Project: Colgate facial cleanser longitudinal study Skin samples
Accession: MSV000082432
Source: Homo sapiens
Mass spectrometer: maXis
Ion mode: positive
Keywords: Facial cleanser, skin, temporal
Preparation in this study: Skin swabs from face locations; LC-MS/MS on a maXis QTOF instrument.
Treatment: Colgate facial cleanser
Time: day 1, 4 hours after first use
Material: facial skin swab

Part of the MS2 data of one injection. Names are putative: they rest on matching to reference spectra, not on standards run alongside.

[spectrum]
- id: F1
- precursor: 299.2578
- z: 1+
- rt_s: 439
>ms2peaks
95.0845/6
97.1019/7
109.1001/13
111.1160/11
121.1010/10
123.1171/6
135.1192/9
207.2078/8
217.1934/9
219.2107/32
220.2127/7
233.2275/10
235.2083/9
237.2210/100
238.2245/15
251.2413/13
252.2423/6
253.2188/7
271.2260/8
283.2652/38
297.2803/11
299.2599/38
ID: Ion formula C18H35O3+; adduct and structure open.

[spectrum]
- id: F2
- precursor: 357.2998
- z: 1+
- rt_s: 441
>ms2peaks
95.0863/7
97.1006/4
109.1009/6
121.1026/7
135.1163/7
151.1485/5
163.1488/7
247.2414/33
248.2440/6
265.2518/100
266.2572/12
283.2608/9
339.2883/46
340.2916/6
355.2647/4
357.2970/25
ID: [M+H]+ of C21H40O4. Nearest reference: MG 18:1; the fit is partial. Belongs to monoacylglycerol.

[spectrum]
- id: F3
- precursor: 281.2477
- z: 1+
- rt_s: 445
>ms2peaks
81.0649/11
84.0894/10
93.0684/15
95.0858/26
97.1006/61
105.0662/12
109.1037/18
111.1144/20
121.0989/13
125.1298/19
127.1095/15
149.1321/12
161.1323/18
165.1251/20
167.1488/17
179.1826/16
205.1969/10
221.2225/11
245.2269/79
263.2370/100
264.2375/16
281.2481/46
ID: Ion formula C18H33O2+; adduct and structure open.

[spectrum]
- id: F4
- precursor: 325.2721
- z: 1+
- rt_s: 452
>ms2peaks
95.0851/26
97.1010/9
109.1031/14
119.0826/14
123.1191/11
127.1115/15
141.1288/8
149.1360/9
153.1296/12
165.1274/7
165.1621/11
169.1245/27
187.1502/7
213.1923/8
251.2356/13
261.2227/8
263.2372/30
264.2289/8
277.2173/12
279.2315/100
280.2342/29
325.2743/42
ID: Ion formula C20H37O3+; adduct and structure open.

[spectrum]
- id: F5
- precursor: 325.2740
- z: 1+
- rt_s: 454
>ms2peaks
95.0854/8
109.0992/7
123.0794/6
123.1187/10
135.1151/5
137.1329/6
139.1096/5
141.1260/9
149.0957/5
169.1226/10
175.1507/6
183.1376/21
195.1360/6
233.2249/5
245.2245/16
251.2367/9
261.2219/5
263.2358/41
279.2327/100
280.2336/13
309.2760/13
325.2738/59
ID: Ion formula C20H37O3+; adduct and structure open.
